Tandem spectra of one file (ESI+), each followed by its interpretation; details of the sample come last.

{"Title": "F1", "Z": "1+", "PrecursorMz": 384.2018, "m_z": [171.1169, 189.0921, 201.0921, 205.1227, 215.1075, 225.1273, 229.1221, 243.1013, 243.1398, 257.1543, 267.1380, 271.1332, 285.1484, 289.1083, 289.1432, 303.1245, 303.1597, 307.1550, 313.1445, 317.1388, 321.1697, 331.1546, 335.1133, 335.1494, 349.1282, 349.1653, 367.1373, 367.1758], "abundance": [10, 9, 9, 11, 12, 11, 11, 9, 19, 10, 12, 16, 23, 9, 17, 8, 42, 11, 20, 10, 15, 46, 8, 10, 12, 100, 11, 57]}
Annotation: C19H30NO7+; most likely C19H26O7 as [M+NH4]+. No structure assigned. (p = 0.95). RT 361 s.
Peaks: 171.1169 C13H15+ | 189.0921 C12H13O2+ | 201.0921 C13H13O2+ | 205.1227 C13H17O2+ | 225.1273 C16H17O+ | 257.1543 C17H21O2+ | 267.1380 C18H19O2+ | 271.1332 C17H19O3+ | 285.1484 C18H21O3+ (loss of CH9NO4) | 289.1083 C16H17O5+ (loss of C3H13NO2) | 289.1432 C17H21O4+ (loss of C2H9NO3) | 303.1245 C17H19O5+ (loss of C2H11NO2) | 303.1597 C18H23O4+ (loss of CH7NO3) | 307.1550 C17H23O5+ (loss of C2H7NO2) | 313.1445 C19H21O4+ (loss of H9NO3) | 317.1388 C18H21O5+ (loss of CH9NO2) | 321.1697 C18H25O5+ (loss of CH5NO2) | 331.1546 C19H23O5+ (loss of 2 H2O + NH3) | 335.1494 C18H23O6+ (loss of CH7NO) | 349.1653 C19H25O6+ (loss of H2O + NH3) | 367.1758 C19H27O7+ (loss of NH3)

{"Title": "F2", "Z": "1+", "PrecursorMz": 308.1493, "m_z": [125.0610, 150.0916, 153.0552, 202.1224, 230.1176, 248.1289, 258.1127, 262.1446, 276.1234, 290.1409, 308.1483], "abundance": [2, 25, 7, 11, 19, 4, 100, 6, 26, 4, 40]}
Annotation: C16H22NO5+; most likely C16H21NO5 as [M+H]+. No structure assigned. (p = 0.91). RT 363 s.
Peaks: 150.0916 C9H12NO+ | 153.0552 C8H9O3+ | 202.1224 C13H16NO+ | 230.1176 C14H16NO2+ (loss of C2H6O3) | 258.1127 C15H16NO3+ (loss of CH6O2) | 262.1446 C15H20NO3+ (loss of CH2O2) | 276.1234 C15H18NO4+ (loss of CH4O) | 308.1483 C16H22NO5+ (precursor)

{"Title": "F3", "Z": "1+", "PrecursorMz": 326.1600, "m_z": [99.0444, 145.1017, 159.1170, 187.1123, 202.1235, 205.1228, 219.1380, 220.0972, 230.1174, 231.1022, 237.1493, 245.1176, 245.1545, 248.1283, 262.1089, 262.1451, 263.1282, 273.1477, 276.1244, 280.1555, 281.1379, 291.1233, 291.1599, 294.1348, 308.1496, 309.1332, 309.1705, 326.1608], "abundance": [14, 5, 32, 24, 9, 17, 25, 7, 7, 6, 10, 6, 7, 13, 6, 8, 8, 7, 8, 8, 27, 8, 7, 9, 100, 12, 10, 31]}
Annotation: C16H24NO6+; most likely C16H23NO6 as [M+H]+. No structure assigned. (p = 0.83). RT 369 s.
Peaks: 99.0444 C5H7O2+ | 145.1017 C11H13+ | 159.1170 C12H15+ | 187.1123 C13H15O+ | 202.1235 C13H16NO+ | 205.1228 C13H17O2+ | 219.1380 C14H19O2+ | 220.0972 C12H14NO3+ | 230.1174 C14H16NO2+ (loss of C2H8O4) | 231.1022 C14H15O3+ (loss of C2H9NO3) | 237.1493 C14H21O3+ (loss of C2H3NO3) | 245.1176 C15H17O3+ (loss of CH7NO3) | 248.1283 C14H18NO3+ (loss of C2H6O3) | 262.1089 C14H16NO4+ (loss of C2H8O2) | 262.1451 C15H20NO3+ (loss of CH2O2 + H2O) | 263.1282 C15H19O4+ (loss of CH5NO2) | 276.1244 C15H18NO4+ (loss of CH6O2) | 280.1555 C15H22NO4+ (loss of CH2O2) | 291.1233 C16H19O5+ (loss of H2O + NH3) | 294.1348 C15H20NO5+ (loss of CH4O) | 308.1496 C16H22NO5+ (loss of H2O) | 309.1332 C16H21O6+ (loss of NH3) | 326.1608 C16H24NO6+ (precursor)

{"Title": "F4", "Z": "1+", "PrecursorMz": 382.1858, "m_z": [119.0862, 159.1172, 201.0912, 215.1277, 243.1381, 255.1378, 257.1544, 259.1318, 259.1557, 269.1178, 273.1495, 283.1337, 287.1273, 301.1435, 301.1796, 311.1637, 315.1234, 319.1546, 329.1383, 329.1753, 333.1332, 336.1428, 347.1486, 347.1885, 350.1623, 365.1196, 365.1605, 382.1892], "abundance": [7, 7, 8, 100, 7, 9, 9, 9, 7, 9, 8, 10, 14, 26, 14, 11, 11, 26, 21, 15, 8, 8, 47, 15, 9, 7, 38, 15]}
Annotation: The ion is C19H28NO7+. (p = 1.00). RT 370 s.
Peaks: 119.0862 C9H11+ | 159.1172 C12H15+ | 201.0912 C13H13O2+ | 215.1277 C11H19O4+ | 243.1381 C16H19O2+ | 255.1378 C17H19O2+ | 257.1544 C17H21O2+ | 269.1178 C17H17O3+ | 273.1495 C17H21O3+ | 283.1337 C18H19O3+ (loss of CH9NO4) | 301.1435 C18H21O4+ (loss of CH7NO3) | 315.1234 C18H19O5+ (loss of CH9NO2) | 319.1546 C18H23O5+ (loss of CH5NO2) | 329.1383 C19H21O5+ (loss of 2 H2O + NH3) | 333.1332 C18H21O6+ (loss of CH7NO) | 347.1486 C19H23O6+ (loss of H2O + NH3) | 365.1605 C19H25O7+ (loss of NH3) | 382.1892 C19H28NO7+ (precursor)

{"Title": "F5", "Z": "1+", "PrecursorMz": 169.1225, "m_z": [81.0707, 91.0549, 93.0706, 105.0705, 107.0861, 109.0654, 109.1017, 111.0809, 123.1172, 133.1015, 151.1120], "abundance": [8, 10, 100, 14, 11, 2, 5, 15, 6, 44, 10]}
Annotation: C10H17O2+; most likely C10H16O2 as [M+H]+. No structure assigned. (p = 0.85). RT 372 s.
Peaks: 81.0707 C6H9+ (loss of C4H8O2) | 91.0549 C7H7+ (loss of C3H10O2) | 93.0706 C7H9+ (loss of C3H8O2) | 105.0705 C8H9+ (loss of C2H8O2) | 107.0861 C8H11+ (loss of C2H6O2) | 109.1017 C8H13+ (loss of C2H4O2) | 111.0809 C7H11O+ (loss of C3H6O) | 123.1172 C9H15+ (loss of CH2O2) | 133.1015 C10H13+ (loss of 2 H2O) | 151.1120 C10H15O+ (loss of H2O)

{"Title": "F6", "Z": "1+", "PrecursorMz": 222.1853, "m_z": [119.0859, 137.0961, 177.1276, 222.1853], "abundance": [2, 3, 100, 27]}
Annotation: The ion is C14H24NO+. (p = 0.99). RT 375 s.
Peaks: 177.1276 C12H17O+ (loss of C2H7N) | 222.1853 C14H24NO+ (precursor)

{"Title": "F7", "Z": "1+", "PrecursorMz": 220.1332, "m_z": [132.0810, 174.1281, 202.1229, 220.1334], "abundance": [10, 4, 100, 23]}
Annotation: C13H18NO2+; most likely C13H17NO2 as [M+H]+. No structure assigned. (p = 0.95). RT 378 s.
Possible structures for C13H17NO2 [M+H]+ (probability): 14% N-[4-(2-methylpropyl)phenyl]-2-oxopropanamide, CC(=O)C(=O)Nc1ccc(CC(C)C)cc1 | 86% none of these
Peaks: 132.0810 C9H10N+ (loss of C4H8O2) | 174.1281 C12H16N+ (loss of CH2O2) | 202.1229 C13H16NO+ (loss of H2O) | 220.1334 C13H18NO2+ (precursor)

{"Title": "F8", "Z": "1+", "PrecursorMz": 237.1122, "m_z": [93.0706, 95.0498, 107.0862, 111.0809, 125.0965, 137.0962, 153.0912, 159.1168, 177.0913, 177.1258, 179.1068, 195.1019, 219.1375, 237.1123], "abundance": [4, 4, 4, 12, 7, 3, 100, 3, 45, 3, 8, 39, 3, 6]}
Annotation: C13H17O4+; most likely C13H16O4 as [M+H]+. No structure assigned. (p = 0.96). RT 379 s.
Possible structures for C13H16O4 [M+H]+ (probability): 7% (3-acetyl-4-hydroxy-2,5,6-trimethylphenyl) acetate, CC(=O)Oc1c(C)c(C)c(O)c(C(C)=O)c1C | 5% (4-acetyloxy-2,3,5-trimethylphenyl) acetate, CC(=O)Oc1cc(C)c(OC(C)=O)c(C)c1C | 3% (2-acetyloxy-3,4,5-trimethylphenyl) acetate, CC(=O)Oc1cc(C)c(C)c(C)c1OC(C)=O | 3% CC(=O)C(=CC=CC(C(C)=O)=C(C)O)C(C)=O (in silico) | 82% none of these
Peaks: 107.0862 C8H11+ | 111.0809 C7H11O+ | 125.0965 C8H13O+ | 153.0912 C9H13O2+ (loss of C4H4O2) | 177.0913 C11H13O2+ (loss of C2H4O2) | 179.1068 C11H15O2+ (loss of C2H2O2) | 195.1019 C11H15O3+ (loss of C2H2O) | 237.1123 C13H17O4+ (precursor)

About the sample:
Source given for the study: environmental samples
MS platform: Q Exactive
Setting: surface seawater, pier
Method: acidic mobile phase
Material: seawater dissolved organic matter
Data set: 2D-DOM I
Accession: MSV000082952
